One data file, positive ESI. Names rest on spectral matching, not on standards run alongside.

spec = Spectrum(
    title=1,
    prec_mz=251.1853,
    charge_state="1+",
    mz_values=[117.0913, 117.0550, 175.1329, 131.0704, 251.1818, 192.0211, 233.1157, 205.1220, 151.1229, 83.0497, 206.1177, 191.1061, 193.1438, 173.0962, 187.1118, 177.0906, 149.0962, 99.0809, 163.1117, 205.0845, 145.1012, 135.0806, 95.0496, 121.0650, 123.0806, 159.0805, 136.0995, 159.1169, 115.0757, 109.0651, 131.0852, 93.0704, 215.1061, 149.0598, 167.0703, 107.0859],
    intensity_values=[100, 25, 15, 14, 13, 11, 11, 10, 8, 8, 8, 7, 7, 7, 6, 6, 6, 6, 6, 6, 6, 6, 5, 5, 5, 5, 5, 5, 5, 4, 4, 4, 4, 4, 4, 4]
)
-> C12H27O5+; most likely C12H26O5 as [M+H]+. No structure assigned. Likely class: Organooxygen compounds. Confidence 0.95. Observed at 4.4 min.
Peak formulas, by exact mass: 83.0497: C5H7O+ (loss of C7H20O4); 93.0704: C7H9+ (loss of C5H18O5); 95.0496: C6H7O+ (loss of C6H20O4); 99.0809: C6H11O+ (loss of C6H16O4); 109.0651: C7H9O+ (loss of C5H18O4); 115.0757: C6H11O2+ (loss of C6H16O3); 117.0550: C5H9O3+ (loss of C7H18O2); 117.0913: C6H13O2+ (loss of C6H14O3); 121.0650: C8H9O+ (loss of C4H18O4); 131.0704: C6H11O3+ (loss of C6H16O2); 131.0852: C10H11+ (loss of C2H16O5); 163.1117: C11H15O+ (loss of CH12O4); 175.1329: C9H19O3+ (loss of C3H8O2); 193.1438: C9H21O4+ (loss of C3H6O)

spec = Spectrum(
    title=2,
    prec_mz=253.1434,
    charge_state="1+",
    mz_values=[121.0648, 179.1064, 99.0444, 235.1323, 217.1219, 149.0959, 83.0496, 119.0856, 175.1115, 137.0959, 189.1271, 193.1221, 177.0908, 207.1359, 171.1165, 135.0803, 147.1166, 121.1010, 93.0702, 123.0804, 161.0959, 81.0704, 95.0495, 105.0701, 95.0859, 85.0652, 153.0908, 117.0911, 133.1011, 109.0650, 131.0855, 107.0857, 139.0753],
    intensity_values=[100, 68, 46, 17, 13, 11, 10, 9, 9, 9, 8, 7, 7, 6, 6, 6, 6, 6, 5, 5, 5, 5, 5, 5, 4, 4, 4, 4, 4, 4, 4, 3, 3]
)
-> C14H21O4+; most likely C14H20O4 as [M+H]+. No structure assigned. Confidence 0.71. Observed at 4.6 min.
Peak formulas, by exact mass: 81.0704: C6H9+ (loss of C8H12O4); 83.0496: C5H7O+ (loss of C9H14O3); 85.0652: C5H9O+ (loss of C9H12O3); 93.0702: C7H9+ (loss of C7H12O4); 95.0495: C6H7O+ (loss of C8H14O3); 95.0859: C7H11+ (loss of C7H10O4); 99.0444: C5H7O2+ (loss of C9H14O2); 105.0701: C8H9+ (loss of C6H12O4); 119.0856: C9H11+ (loss of C5H10O4); 121.0648: C8H9O+ (loss of C6H12O3); 137.0959: C9H13O+ (loss of C5H8O3); 147.1166: C11H15+ (loss of C3H6O4); 161.0959: C11H13O+ (loss of C3H8O3); 171.1165: C13H15+ (loss of CH6O4); 175.1115: C12H15O+ (loss of C2H6O3); 177.0908: C11H13O2+ (loss of C3H8O2); 179.1064: C11H15O2+ (loss of C3H6O2); 189.1271: C13H17O+ (loss of CH2O2 + H2O); 193.1221: C12H17O2+ (loss of C2H4O2); 217.1219: C14H17O2+ (loss of 2 H2O); 235.1323: C14H19O3+ (loss of H2O)

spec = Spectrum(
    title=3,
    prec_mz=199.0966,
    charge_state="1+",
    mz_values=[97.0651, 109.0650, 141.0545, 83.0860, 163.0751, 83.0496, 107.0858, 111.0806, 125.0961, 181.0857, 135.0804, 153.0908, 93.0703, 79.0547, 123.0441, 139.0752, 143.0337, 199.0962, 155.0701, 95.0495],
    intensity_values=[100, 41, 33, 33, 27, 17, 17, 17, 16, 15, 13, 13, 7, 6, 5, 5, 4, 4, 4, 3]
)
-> Ion formula C10H15O4+; adduct and structure open. Confidence 1.00. Observed at 4.7 min.
Peak formulas, by exact mass: 79.0547: C6H7+ (loss of C4H8O4); 83.0496: C5H7O+ (loss of C5H8O3); 83.0860: C6H11+ (loss of C4H4O4); 93.0703: C7H9+ (loss of C3H6O4); 97.0651: C6H9O+ (loss of C4H6O3); 107.0858: C8H11+ (loss of C2H4O4); 109.0650: C7H9O+ (loss of C3H6O3); 111.0806: C7H11O+ (loss of C3H4O3); 123.0441: C7H7O2+ (loss of C3H8O2); 125.0961: C8H13O+ (loss of C2H2O3); 139.0752: C8H11O2+ (loss of C2H4O2); 141.0545: C7H9O3+ (loss of C3H6O); 143.0337: C6H7O4+ (loss of C4H8); 153.0908: C9H13O2+ (loss of CH2O2); 155.0701: C8H11O3+ (loss of C2H4O); 163.0751: C10H11O2+ (loss of 2 H2O); 181.0857: C10H13O3+ (loss of H2O); 199.0962: C10H15O4+ (precursor)

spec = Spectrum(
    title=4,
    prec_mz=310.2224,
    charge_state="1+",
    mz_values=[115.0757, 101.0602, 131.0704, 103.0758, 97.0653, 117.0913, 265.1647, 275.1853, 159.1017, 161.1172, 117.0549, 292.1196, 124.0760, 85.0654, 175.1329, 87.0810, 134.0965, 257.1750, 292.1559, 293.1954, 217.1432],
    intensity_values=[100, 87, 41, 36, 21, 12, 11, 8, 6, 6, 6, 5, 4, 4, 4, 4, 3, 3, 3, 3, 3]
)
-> Ion formula C14H32NO6+; adduct and structure open. Confidence 0.99. Observed at 4.8 min.
Peak formulas, by exact mass: 85.0654: C5H9O+; 97.0653: C6H9O+; 101.0602: C5H9O2+; 103.0758: C5H11O2+; 115.0757: C6H11O2+ (loss of C8H21NO4); 117.0549: C5H9O3+ (loss of C9H23NO3); 117.0913: C6H13O2+ (loss of C8H19NO4); 131.0704: C6H11O3+ (loss of C8H21NO3); 159.1017: C8H15O3+ (loss of C6H17NO3); 161.1172: C8H17O3+ (loss of C6H15NO3); 265.1647: C12H25O6+ (loss of C2H7N); 275.1853: C14H27O5+ (loss of H2O + NH3)

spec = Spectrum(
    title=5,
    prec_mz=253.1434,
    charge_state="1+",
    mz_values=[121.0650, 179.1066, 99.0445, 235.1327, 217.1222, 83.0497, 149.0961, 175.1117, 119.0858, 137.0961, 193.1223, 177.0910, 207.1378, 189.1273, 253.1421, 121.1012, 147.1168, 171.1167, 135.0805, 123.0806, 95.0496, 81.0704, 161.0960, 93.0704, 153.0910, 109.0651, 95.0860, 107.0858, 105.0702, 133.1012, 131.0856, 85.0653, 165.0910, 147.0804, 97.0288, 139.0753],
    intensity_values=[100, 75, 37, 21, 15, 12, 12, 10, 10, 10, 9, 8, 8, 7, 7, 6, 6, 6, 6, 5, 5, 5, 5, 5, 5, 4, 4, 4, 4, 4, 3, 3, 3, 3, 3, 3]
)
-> C14H21O4+; most likely C14H20O4 as [M+H]+. No structure assigned. Confidence 0.72. Observed at 4.9 min.
Peak formulas, by exact mass: 81.0704: C6H9+ (loss of C8H12O4); 83.0497: C5H7O+ (loss of C9H14O3); 93.0704: C7H9+ (loss of C7H12O4); 95.0496: C6H7O+ (loss of C8H14O3); 95.0860: C7H11+ (loss of C7H10O4); 99.0445: C5H7O2+ (loss of C9H14O2); 105.0702: C8H9+ (loss of C6H12O4); 107.0858: C8H11+ (loss of C6H10O4); 109.0651: C7H9O+ (loss of C7H12O3); 119.0858: C9H11+ (loss of C5H10O4); 121.0650: C8H9O+ (loss of C6H12O3); 137.0961: C9H13O+ (loss of C5H8O3); 147.1168: C11H15+ (loss of C3H6O4); 153.0910: C9H13O2+ (loss of C5H8O2); 161.0960: C11H13O+ (loss of C3H8O3); 171.1167: C13H15+ (loss of CH6O4); 175.1117: C12H15O+ (loss of C2H6O3); 177.0910: C11H13O2+ (loss of C3H8O2); 179.1066: C11H15O2+ (loss of C3H6O2); 189.1273: C13H17O+ (loss of CH2O2 + H2O); 193.1223: C12H17O2+ (loss of C2H4O2); 207.1378: C13H19O2+ (loss of CH2O2); 217.1222: C14H17O2+ (loss of 2 H2O); 235.1327: C14H19O3+ (loss of H2O); 253.1421: C14H21O4+ (precursor)

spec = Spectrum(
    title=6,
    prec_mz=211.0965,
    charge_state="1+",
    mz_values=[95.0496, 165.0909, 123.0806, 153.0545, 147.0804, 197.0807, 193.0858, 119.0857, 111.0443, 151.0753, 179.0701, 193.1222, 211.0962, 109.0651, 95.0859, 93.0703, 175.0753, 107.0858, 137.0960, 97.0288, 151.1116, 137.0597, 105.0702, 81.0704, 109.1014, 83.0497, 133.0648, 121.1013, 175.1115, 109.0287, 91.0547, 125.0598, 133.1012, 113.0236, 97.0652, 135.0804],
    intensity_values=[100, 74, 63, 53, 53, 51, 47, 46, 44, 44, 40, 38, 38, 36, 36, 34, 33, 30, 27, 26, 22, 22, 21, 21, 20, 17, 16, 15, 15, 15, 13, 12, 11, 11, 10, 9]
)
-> Ion formula C11H15O4+; adduct and structure open. Confidence 1.00. Observed at 4.8 min.
Peak formulas, by exact mass: 81.0704: C6H9+ (loss of C5H6O4); 83.0497: C5H7O+ (loss of C6H8O3); 91.0547: C7H7+ (loss of C4H8O4); 93.0703: C7H9+ (loss of C4H6O4); 95.0496: C6H7O+ (loss of C5H8O3); 95.0859: C7H11+ (loss of C4H4O4); 97.0288: C5H5O2+ (loss of C6H10O2); 97.0652: C6H9O+ (loss of C5H6O3); 105.0702: C8H9+ (loss of C3H6O4); 107.0858: C8H11+ (loss of C3H4O4); 109.0287: C6H5O2+ (loss of C5H10O2); 109.0651: C7H9O+ (loss of C4H6O3); 109.1014: C8H13+ (loss of C3H2O4); 111.0443: C6H7O2+ (loss of C5H8O2); 113.0236: C5H5O3+ (loss of C6H10O); 119.0857: C9H11+ (loss of C2H4O4); 125.0598: C7H9O2+ (loss of C4H6O2); 133.0648: C9H9O+ (loss of C2H6O3); 137.0597: C8H9O2+ (loss of C3H6O2); 137.0960: C9H13O+ (loss of C2H2O3); 147.0804: C10H11O+ (loss of CH2O2 + H2O); 151.0753: C9H11O2+ (loss of C2H4O2); 153.0545: C8H9O3+ (loss of C3H6O); 165.0909: C10H13O2+ (loss of CH2O2); 175.0753: C11H11O2+ (loss of 2 H2O); 179.0701: C10H11O3+ (loss of CH4O); 193.0858: C11H13O3+ (loss of H2O); 197.0807: C10H13O4+ (loss of CH2); 211.0962: C11H15O4+ (precursor)

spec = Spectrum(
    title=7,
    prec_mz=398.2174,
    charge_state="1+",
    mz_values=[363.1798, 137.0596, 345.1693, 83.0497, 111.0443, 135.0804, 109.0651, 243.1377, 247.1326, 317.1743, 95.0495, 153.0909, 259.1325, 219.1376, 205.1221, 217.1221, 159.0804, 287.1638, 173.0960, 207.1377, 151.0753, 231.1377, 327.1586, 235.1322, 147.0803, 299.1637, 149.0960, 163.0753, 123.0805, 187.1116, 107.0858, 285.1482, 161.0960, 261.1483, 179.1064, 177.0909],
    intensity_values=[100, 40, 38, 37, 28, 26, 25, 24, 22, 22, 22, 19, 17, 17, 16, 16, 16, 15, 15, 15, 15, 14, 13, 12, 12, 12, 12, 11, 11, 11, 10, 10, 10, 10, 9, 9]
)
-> C20H32NO7+; most likely C20H28O7 as [M+NH4]+. No structure assigned. Confidence 0.99. Observed at 4.4 min.
Peak formulas, by exact mass: 83.0497: C5H7O+; 95.0495: C6H7O+; 107.0858: C8H11+; 109.0651: C7H9O+; 111.0443: C6H7O2+; 137.0596: C8H9O2+; 147.0803: C10H11O+; 151.0753: C9H11O2+; 153.0909: C9H13O2+; 159.0804: C11H11O+; 161.0960: C11H13O+; 163.0753: C10H11O2+; 173.0960: C12H13O+; 177.0909: C11H13O2+; 179.1064: C11H15O2+; 187.1116: C13H15O+; 205.1221: C13H17O2+ (loss of C7H15NO5); 207.1377: C13H19O2+ (loss of C7H13NO5); 217.1221: C14H17O2+ (loss of C6H15NO5); 219.1376: C14H19O2+ (loss of C6H13NO5); 231.1377: C15H19O2+ (loss of C5H13NO5); 235.1322: C14H19O3+ (loss of C6H13NO4); 247.1326: C15H19O3+ (loss of C5H13NO4); 261.1483: C16H21O3+ (loss of C4H11NO4); 285.1482: C18H21O3+ (loss of C2H11NO4); 287.1638: C18H23O3+ (loss of C2H9NO4); 299.1637: C19H23O3+ (loss of CH9NO4); 317.1743: C19H25O4+ (loss of CH7NO3); 327.1586: C20H23O4+ (loss of H9NO3); 345.1693: C20H25O5+ (loss of 2 H2O + NH3); 363.1798: C20H27O6+ (loss of H2O + NH3)

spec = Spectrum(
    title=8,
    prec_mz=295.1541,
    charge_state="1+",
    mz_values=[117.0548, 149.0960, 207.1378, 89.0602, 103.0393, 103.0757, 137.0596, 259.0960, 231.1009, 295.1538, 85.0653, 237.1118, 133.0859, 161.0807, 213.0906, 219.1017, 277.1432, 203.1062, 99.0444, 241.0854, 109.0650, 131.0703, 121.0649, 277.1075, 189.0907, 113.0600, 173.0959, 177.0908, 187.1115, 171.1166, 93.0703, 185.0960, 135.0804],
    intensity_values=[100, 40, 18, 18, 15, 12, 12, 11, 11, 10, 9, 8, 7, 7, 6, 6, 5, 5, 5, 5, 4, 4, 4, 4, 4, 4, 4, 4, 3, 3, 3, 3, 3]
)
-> C16H23O5+; most likely C16H22O5 as [M+H]+. No structure assigned. Confidence 0.85. Observed at 4.3 min.
Peak formulas, by exact mass: 85.0653: C5H9O+; 89.0602: C4H9O2+; 99.0444: C5H7O2+ (loss of C11H16O3); 103.0393: C4H7O3+ (loss of C12H16O2); 103.0757: C5H11O2+ (loss of C11H12O3); 109.0650: C7H9O+ (loss of C9H14O4); 117.0548: C5H9O3+ (loss of C11H14O2); 121.0649: C8H9O+ (loss of C8H14O4); 131.0703: C6H11O3+ (loss of C10H12O2); 137.0596: C8H9O2+ (loss of C8H14O3); 161.0807: C7H13O4+ (loss of C9H10O); 189.0907: C12H13O2+ (loss of C4H10O3); 203.1062: C13H15O2+ (loss of C3H8O3); 207.1378: C13H19O2+ (loss of C3H4O3); 213.0906: C14H13O2+ (loss of C2H10O3); 219.1017: C13H15O3+ (loss of C3H8O2); 231.1009: C14H15O3+ (loss of C2H8O2); 237.1118: C13H17O4+ (loss of C3H6O); 277.1432: C16H21O4+ (loss of H2O); 295.1538: C16H23O5+ (precursor)

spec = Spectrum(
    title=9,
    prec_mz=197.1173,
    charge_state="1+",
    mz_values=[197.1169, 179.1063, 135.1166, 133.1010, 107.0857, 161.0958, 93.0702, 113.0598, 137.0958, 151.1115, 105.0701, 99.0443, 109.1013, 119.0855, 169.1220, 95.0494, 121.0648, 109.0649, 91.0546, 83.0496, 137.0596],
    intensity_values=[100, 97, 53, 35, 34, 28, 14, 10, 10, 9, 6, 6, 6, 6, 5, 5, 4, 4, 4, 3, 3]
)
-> Putatively Loliolide (C11H16O3, [M+H]+): CC12CC(O)CC(C)(C)C1=CC(=O)O2. Compound class: Organoheterocyclic compounds / Benzofurans. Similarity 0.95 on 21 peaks. Observed at 5.0 min.
Peak formulas, by exact mass: 83.0496: C5H7O+ (loss of C6H10O2); 91.0546: C7H7+ (loss of C4H10O3); 93.0702: C7H9+ (loss of C4H8O3); 95.0494: C6H7O+ (loss of C5H10O2); 99.0443: C5H7O2+ (loss of C6H10O); 105.0701: C8H9+ (loss of C3H8O3); 107.0857: C8H11+ (loss of C3H6O3); 109.0649: C7H9O+ (loss of C4H8O2); 109.1013: C8H13+ (loss of C3H4O3); 113.0598: C6H9O2+ (loss of C5H8O); 119.0855: C9H11+ (loss of C2H6O3); 121.0648: C8H9O+ (loss of C3H8O2); 135.1166: C10H15+ (loss of CH2O3); 137.0596: C8H9O2+ (loss of C3H8O); 137.0958: C9H13O+ (loss of C2H4O2); 151.1115: C10H15O+ (loss of CH2O2); 161.0958: C11H13O+ (loss of 2 H2O); 169.1220: C10H17O2+ (loss of CO); 179.1063: C11H15O2+ (loss of H2O); 197.1169: C11H17O3+ (precursor)

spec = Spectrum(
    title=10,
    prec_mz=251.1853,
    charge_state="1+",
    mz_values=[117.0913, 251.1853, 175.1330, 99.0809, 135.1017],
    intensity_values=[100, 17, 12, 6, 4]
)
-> Ion formula C12H27O5+; adduct and structure open. Likely class: Organooxygen compounds. Confidence 1.00. Observed at 4.6 min.
Peak formulas, by exact mass: 99.0809: C6H11O+ (loss of C6H16O4); 117.0913: C6H13O2+ (loss of C6H14O3); 175.1330: C9H19O3+ (loss of C3H8O2); 251.1853: C12H27O5+ (precursor)

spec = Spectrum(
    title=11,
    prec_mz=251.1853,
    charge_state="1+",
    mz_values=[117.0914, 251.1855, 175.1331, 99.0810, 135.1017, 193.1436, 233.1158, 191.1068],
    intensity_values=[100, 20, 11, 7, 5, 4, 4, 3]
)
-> C12H27O5+; most likely C12H26O5 as [M+H]+. No structure assigned. Likely class: Organooxygen compounds. Confidence 0.97. Observed at 4.7 min.
Possible structures for C12H26O5 [M+H]+ (probability): CC(O)COCC(C)OC(C)COCC(C)O (29%); Tetrapropylene glycol, CC(O)COC(C)COC(C)COC(C)CO (18%); CC(O)COC(C)COCC(C)OCC(C)O (17%); 1-[2-[2-(2-hydroxypropoxy)propoxy]propoxy]propan-2-ol, CC(O)COCC(C)OCC(C)OCC(C)O (9%); 3-[3-[3-(3-hydroxypropoxy)propoxy]propoxy]propan-1-ol, OCCCOCCCOCCCOCCCO (9%); something else (18%)
Peak formulas, by exact mass: 99.0810: C6H11O+ (loss of C6H16O4); 117.0914: C6H13O2+ (loss of C6H14O3); 135.1017: C6H15O3+ (loss of C6H12O2); 175.1331: C9H19O3+ (loss of C3H8O2); 251.1855: C12H27O5+ (precursor)

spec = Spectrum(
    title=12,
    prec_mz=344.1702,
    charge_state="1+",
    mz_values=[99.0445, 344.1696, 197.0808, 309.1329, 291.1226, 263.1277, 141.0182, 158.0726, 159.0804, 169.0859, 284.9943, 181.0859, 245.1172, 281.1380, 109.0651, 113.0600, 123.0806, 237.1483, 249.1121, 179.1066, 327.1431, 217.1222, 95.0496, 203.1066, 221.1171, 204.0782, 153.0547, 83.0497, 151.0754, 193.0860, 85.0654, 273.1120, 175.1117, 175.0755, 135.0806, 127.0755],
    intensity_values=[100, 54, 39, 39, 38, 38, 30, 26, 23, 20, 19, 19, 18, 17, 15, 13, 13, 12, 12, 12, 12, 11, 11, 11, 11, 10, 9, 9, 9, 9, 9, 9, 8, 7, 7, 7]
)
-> C16H26NO7+; most likely C16H22O7 as [M+NH4]+. No structure assigned. Confidence 0.97. Observed at 4.5 min.
Peak formulas, by exact mass: 83.0497: C5H7O+; 85.0654: C5H9O+; 95.0496: C6H7O+; 99.0445: C5H7O2+; 109.0651: C7H9O+; 113.0600: C6H9O2+; 127.0755: C7H11O2+; 141.0182: C6H5O4+; 151.0754: C9H11O2+ (loss of C7H15NO5); 153.0547: C8H9O3+ (loss of C8H17NO4); 158.0726: C11H10O+•; 159.0804: C11H11O+ (loss of C5H15NO6); 169.0859: C9H13O3+ (loss of C7H13NO4); 175.0755: C11H11O2+ (loss of C5H15NO5); 175.1117: C12H15O+ (loss of C4H11NO6); 179.1066: C11H15O2+ (loss of C5H11NO5); 181.0859: C10H13O3+ (loss of C6H13NO4); 193.0860: C11H13O3+ (loss of C5H13NO4); 197.0808: C10H13O4+ (loss of C6H13NO3); 203.1066: C13H15O2+ (loss of C3H11NO5); 217.1222: C14H17O2+ (loss of C2H9NO5); 221.1171: C13H17O3+ (loss of C3H9NO4); 237.1483: C14H21O3+ (loss of C2H5NO4); 245.1172: C15H17O3+ (loss of CH9NO4); 249.1121: C14H17O4+ (loss of C2H9NO3); 263.1277: C15H19O4+ (loss of CH7NO3); 273.1120: C16H17O4+ (loss of H9NO3); 281.1380: C15H21O5+ (loss of CH5NO2); 291.1226: C16H19O5+ (loss of 2 H2O + NH3); 309.1329: C16H21O6+ (loss of H2O + NH3); 327.1431: C16H23O7+ (loss of NH3); 344.1696: C16H26NO7+ (precursor)

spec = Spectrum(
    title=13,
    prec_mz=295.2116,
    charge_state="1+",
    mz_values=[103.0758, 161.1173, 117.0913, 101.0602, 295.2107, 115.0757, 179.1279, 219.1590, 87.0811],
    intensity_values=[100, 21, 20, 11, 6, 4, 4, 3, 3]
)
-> C14H31O6+; most likely C14H30O6 as [M+H]+. No structure assigned. Likely class: Organooxygen compounds. Confidence 0.99. Observed at 4.9 min.
Possible structures for C14H30O6 [M+H]+ (probability): CC(O)COC(C)COC(C)COC(C)COCCO (in silico) (14%); CC(O)COCC(C)OCCOC(C)COCC(C)O (3%); something else (83%)
Peak formulas, by exact mass: 101.0602: C5H9O2+ (loss of C9H22O4); 103.0758: C5H11O2+ (loss of C9H20O4); 115.0757: C6H11O2+ (loss of C8H20O4); 117.0913: C6H13O2+ (loss of C8H18O4); 161.1173: C8H17O3+ (loss of C6H14O3); 295.2107: C14H31O6+ (precursor)

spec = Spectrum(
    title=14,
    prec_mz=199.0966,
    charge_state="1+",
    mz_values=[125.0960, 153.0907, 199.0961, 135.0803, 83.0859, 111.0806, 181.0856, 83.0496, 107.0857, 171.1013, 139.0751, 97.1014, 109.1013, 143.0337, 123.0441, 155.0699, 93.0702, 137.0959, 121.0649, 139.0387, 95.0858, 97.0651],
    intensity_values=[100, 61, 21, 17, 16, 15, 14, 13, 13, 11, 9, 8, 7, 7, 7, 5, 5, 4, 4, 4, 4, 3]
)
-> C10H15O4+; most likely C10H14O4 as [M+H]+. No structure assigned. Confidence 0.89. Observed at 4.6 min.
Peak formulas, by exact mass: 83.0496: C5H7O+ (loss of C5H8O3); 83.0859: C6H11+ (loss of C4H4O4); 93.0702: C7H9+ (loss of C3H6O4); 97.1014: C7H13+ (loss of C3H2O4); 107.0857: C8H11+ (loss of C2H4O4); 109.1013: C8H13+ (loss of C2H2O4); 111.0806: C7H11O+ (loss of C3H4O3); 121.0649: C8H9O+ (loss of C2H6O3); 123.0441: C7H7O2+ (loss of C3H8O2); 125.0960: C8H13O+ (loss of C2H2O3); 137.0959: C9H13O+ (loss of CH2O3); 139.0751: C8H11O2+ (loss of C2H4O2); 143.0337: C6H7O4+ (loss of C4H8); 153.0907: C9H13O2+ (loss of CH2O2); 155.0699: C8H11O3+ (loss of C2H4O); 171.1013: C9H15O3+ (loss of CO); 181.0856: C10H13O3+ (loss of H2O); 199.0961: C10H15O4+ (precursor)

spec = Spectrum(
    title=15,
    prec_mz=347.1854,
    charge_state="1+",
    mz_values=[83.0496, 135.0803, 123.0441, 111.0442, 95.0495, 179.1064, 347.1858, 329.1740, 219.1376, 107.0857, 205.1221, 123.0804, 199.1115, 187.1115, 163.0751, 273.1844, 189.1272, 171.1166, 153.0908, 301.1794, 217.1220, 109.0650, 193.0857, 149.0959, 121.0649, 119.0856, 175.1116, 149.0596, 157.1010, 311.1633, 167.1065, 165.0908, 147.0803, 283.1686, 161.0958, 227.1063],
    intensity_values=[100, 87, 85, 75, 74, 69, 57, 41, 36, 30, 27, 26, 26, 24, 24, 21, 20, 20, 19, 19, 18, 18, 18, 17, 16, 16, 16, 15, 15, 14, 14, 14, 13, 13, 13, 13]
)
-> Ion formula C20H27O5+; adduct and structure open. Confidence 1.00. Observed at 4.9 min.
Peak formulas, by exact mass: 83.0496: C5H7O+; 95.0495: C6H7O+; 107.0857: C8H11+; 109.0650: C7H9O+; 111.0442: C6H7O2+; 119.0856: C9H11+; 121.0649: C8H9O+; 123.0441: C7H7O2+; 147.0803: C10H11O+; 149.0596: C9H9O2+ (loss of C11H18O3); 153.0908: C9H13O2+ (loss of C11H14O3); 157.1010: C12H13+ (loss of C8H14O5); 161.0958: C11H13O+ (loss of C9H14O4); 163.0751: C10H11O2+ (loss of C10H16O3); 165.0908: C10H13O2+ (loss of C10H14O3); 167.1065: C10H15O2+ (loss of C10H12O3); 171.1166: C13H15+ (loss of C7H12O5); 175.1116: C12H15O+ (loss of C8H12O4); 179.1064: C11H15O2+ (loss of C9H12O3); 187.1115: C13H15O+ (loss of C7H12O4); 189.1272: C13H17O+ (loss of C7H10O4); 193.0857: C11H13O3+ (loss of C9H14O2); 199.1115: C14H15O+ (loss of C6H12O4); 205.1221: C13H17O2+ (loss of C7H10O3); 217.1220: C14H17O2+ (loss of C6H10O3); 219.1376: C14H19O2+ (loss of C6H8O3); 227.1063: C15H15O2+ (loss of C5H12O3); 273.1844: C18H25O2+ (loss of C2H2O3); 283.1686: C19H23O2+ (loss of CH2O2 + H2O); 301.1794: C19H25O3+ (loss of CH2O2); 311.1633: C20H23O3+ (loss of 2 H2O); 329.1740: C20H25O4+ (loss of H2O); 347.1858: C20H27O5+ (precursor)

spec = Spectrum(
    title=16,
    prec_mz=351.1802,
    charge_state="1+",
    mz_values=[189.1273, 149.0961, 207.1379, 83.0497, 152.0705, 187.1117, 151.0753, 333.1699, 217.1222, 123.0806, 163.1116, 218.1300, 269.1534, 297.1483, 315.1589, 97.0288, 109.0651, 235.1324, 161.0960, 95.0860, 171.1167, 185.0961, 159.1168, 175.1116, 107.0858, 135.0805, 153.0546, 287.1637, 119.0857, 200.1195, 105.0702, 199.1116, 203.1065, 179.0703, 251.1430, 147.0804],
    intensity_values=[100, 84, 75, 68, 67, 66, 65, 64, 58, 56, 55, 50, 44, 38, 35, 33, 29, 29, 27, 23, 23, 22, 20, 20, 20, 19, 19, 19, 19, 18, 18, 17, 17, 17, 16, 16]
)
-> C19H27O6+; most likely C19H26O6 as [M+H]+. No structure assigned. Confidence 0.92. Observed at 5.0 min.
Peak formulas, by exact mass: 83.0497: C5H7O+; 95.0860: C7H11+; 97.0288: C5H5O2+; 105.0702: C8H9+; 107.0858: C8H11+; 109.0651: C7H9O+; 119.0857: C9H11+; 147.0804: C10H11O+; 151.0753: C9H11O2+; 153.0546: C8H9O3+ (loss of C11H18O3); 159.1168: C12H15+ (loss of C7H12O6); 161.0960: C11H13O+ (loss of C8H14O5); 163.1116: C11H15O+ (loss of C8H12O5); 171.1167: C13H15+ (loss of C6H12O6); 175.1116: C12H15O+ (loss of C7H12O5); 179.0703: C10H11O3+ (loss of C9H16O3); 185.0961: C13H13O+ (loss of C6H14O5); 187.1117: C13H15O+ (loss of C6H12O5); 189.1273: C13H17O+ (loss of C6H10O5); 199.1116: C14H15O+ (loss of C5H12O5); 200.1195: C14H16O+•; 203.1065: C13H15O2+ (loss of C6H12O4); 207.1379: C13H19O2+ (loss of C6H8O4); 217.1222: C14H17O2+ (loss of C5H10O4); 218.1300: C14H18O2+•; 235.1324: C14H19O3+ (loss of C5H8O3); 251.1430: C18H19O+ (loss of CH8O5); 269.1534: C18H21O2+ (loss of CH6O4); 287.1637: C18H23O3+ (loss of CH2O2 + H2O); 297.1483: C19H21O3+ (loss of 3 H2O); 315.1589: C19H23O4+ (loss of 2 H2O); 333.1699: C19H25O5+ (loss of H2O)

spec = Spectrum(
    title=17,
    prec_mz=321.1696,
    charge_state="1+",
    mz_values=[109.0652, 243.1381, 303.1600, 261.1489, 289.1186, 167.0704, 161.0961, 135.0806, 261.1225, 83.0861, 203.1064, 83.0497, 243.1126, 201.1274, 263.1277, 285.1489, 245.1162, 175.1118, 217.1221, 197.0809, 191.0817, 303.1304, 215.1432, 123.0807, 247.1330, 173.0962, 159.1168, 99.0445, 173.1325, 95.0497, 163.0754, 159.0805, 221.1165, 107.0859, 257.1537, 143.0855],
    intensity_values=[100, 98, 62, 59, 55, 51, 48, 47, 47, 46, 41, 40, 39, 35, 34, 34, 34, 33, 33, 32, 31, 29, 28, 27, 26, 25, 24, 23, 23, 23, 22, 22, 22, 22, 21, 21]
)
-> C18H25O5+; most likely C18H24O5 as [M+H]+. No structure assigned. Confidence 0.83. Observed at 4.5 min.
Peak formulas, by exact mass: 83.0497: C5H7O+; 83.0861: C6H11+; 95.0497: C6H7O+; 99.0445: C5H7O2+; 107.0859: C8H11+; 109.0652: C7H9O+; 143.0855: C11H11+ (loss of C7H14O5); 159.0805: C11H11O+ (loss of C7H14O4); 159.1168: C12H15+ (loss of C6H10O5); 161.0961: C11H13O+ (loss of C7H12O4); 163.0754: C10H11O2+ (loss of C8H14O3); 167.0704: C9H11O3+ (loss of C9H14O2); 173.0962: C12H13O+ (loss of C6H12O4); 173.1325: C13H17+ (loss of C5H8O5); 175.1118: C12H15O+ (loss of C6H10O4); 197.0809: C10H13O4+ (loss of C8H12O); 201.1274: C14H17O+ (loss of C4H8O4); 203.1064: C13H15O2+ (loss of C5H10O3); 215.1432: C15H19O+ (loss of C3H6O4); 217.1221: C14H17O2+ (loss of C4H8O3); 221.1165: C13H17O3+ (loss of C5H8O2); 243.1381: C16H19O2+ (loss of C2H6O3); 247.1330: C15H19O3+ (loss of C3H6O2); 257.1537: C17H21O2+ (loss of CH2O2 + H2O); 261.1489: C16H21O3+ (loss of C2H4O2); 263.1277: C15H19O4+ (loss of C3H6O); 285.1489: C18H21O3+ (loss of 2 H2O); 303.1600: C18H23O4+ (loss of H2O)

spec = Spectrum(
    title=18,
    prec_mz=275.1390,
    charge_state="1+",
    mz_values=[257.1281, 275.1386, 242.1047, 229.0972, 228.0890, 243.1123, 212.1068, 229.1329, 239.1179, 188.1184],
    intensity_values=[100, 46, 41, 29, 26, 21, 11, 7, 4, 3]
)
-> C15H19N2O3+; most likely C15H18N2O3 as [M+H]+. No structure assigned. Confidence 0.93. Observed at 4.8 min.
Peak formulas, by exact mass: 212.1068: C14H14NO+ (loss of CH5NO2); 228.0890: C13H12N2O2+•; 229.0972: C13H13N2O2+ (loss of C2H6O); 229.1329: C14H17N2O+ (loss of CH2O2); 239.1179: C15H15N2O+ (loss of 2 H2O); 242.1047: C14H14N2O2+•; 243.1123: C14H15N2O2+ (loss of CH4O); 257.1281: C15H17N2O2+ (loss of H2O); 275.1386: C15H19N2O3+ (precursor)

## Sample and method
Source given for the study: Bacillariophyta
Mass spectrometer: Q Exactive
Preparation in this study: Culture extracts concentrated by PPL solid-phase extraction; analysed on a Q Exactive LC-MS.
Sample: extract: PPL solid-phase extraction
Title: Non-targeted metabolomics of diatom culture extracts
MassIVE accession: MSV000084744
